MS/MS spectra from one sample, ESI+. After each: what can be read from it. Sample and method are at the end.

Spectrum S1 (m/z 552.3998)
184.0727 100 "C5H15NO4P+"
229.9272 26
285.9529 25
552.3979 20 "precursor"
230.9358 20
227.9492 19
212.9240 17
104.1064 17 "C5H14NO+"
209.9336 13
341.2987 12
239.9465 11
224.9476 10
257.9594 10
271.9399 10
125.0023 10
202.9407 10
242.9563 9
534.3866 9
-> LPC 20:0, C28H58NO7P, [M+H]+; lysophosphatidylcholine by its class-specific fragments. The spectrum gives chain length, not branching or attachment site. Retention time: 7.7 min.

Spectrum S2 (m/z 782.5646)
184.0728 100
146.9813 24 "C2H5NaO4P+"
782.5624 14 "precursor"
599.4992 13
723.4933 12 "C39H73NaO8P+"
577.5172 9
124.9998 5
600.5035 4
724.4977 4
721.4836 2
579.5247 2
468.2488 2
504.3416 2
601.5052 2
578.5259 2
467.2449 2
140.0756 2
133.0609 1
-> The ion is C42H82NNaO8P+. (p = 0.97). Retention time: 9.4 min.

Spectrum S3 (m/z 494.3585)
322.3459 100 "C22H44N+"
340.3578 32 "C22H46NO+"
323.3485 29
184.0725 14 "C5H15NO4P+"
476.3466 11 "C25H51NO5P+"
341.3581 11
494.3606 10 "precursor"
303.1837 10
267.1647 8
324.3498 7
465.2273 6
322.3972 5
124.9965 5
242.9597 5
198.0488 5
155.0109 4 "C3H8O5P+"
477.3537 4
421.3277 4
-> Lipid LPE O-20:1 (C25H52NO6P, [M+H]+); chains and positions are not fixed. (p = 0.92). Retention time: 7.9 min.

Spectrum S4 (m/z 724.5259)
361.2722 100 "C23H37O3+"
362.2760 29
364.2601 26 "C18H39NO4P+"
279.2659 18 "C19H35O+"
266.2831 17 "C18H36N+"
203.1784 16 "C15H23+"
269.2246 11 "C20H29+"
584.5089 10
119.0864 7 "C9H11+"
583.5067 7 "C39H67O3+"
171.1151 7
133.1014 6 "C10H13+"
363.2808 6
129.0554 6 "C6H9O3+"
365.2639 6
163.1479 5 "C12H19+"
121.1022 5 "C9H13+"
107.0855 5 "C8H11+"
-> Lipid PE O-36:5 (C41H74NO7P, [M+H]+); chains and positions are not fixed. (p = 0.96). Retention time: 12.2 min.

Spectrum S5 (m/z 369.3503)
147.1164 100 "C11H15+"
161.1326 95 "C12H17+"
133.1013 47 "C10H13+"
175.1471 44 "C13H19+"
369.3514 37 "precursor"
135.1164 34 "C10H15+"
215.1781 30 "C16H23+"
109.1029 29
105.0706 28 "C8H9+"
119.0854 27 "C9H11+"
107.0854 27 "C8H11+"
123.1175 26 "C9H15+"
189.1640 24 "C14H21+"
149.1317 24 "C11H17+"
229.1921 20
187.1463 20
273.2607 19
201.1612 19
-> The ion is C27H45+. Likely class: Steroids and steroid derivatives. (p = 1.00). Retention time: 12.1 min.

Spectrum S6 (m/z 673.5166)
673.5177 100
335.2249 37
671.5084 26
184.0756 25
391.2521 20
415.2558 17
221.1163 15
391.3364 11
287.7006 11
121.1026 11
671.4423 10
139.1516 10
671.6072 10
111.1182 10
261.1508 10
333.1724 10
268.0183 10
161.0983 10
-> No confident match or formula. Retention time: 12.2 min.

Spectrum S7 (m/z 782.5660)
146.9813 100 "C2H5NaO4P+"
782.5643 59 "precursor"
723.4899 51 "C39H73NaO8P+"
599.4984 48
577.5167 27
724.4951 24
184.0719 23
600.5041 22
578.5251 11
601.5062 6
147.9848 6
725.5009 4
467.2555 4 "C23H41NaO6P+"
441.2337 3
468.2622 3
579.5209 3
526.3270 3
226.9506 3
-> Ion C42H82NNaO8P+, likely [M+Na]+ of C42H82NO8P; structure open. (p = 0.95). Retention time: 16.2 min.

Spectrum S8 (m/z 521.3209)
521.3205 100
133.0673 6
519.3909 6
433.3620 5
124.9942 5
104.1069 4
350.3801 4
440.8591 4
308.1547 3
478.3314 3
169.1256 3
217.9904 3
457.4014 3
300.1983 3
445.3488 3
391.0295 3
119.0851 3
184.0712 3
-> Unknown. Retention time: 9.1 min.

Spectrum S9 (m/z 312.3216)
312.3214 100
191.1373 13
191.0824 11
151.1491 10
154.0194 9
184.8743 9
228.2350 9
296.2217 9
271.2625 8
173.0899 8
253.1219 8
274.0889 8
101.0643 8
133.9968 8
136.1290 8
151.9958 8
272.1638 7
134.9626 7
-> Unknown. Retention time: 10.1 min.

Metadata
Species: Homo sapiens
MS platform: maXis
Study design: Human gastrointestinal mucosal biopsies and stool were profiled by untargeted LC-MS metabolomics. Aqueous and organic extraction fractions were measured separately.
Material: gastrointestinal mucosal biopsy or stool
Method: organic extract, maXis
Project: Human dataset
Tags: Human, Gastrointestinal tract
MassIVE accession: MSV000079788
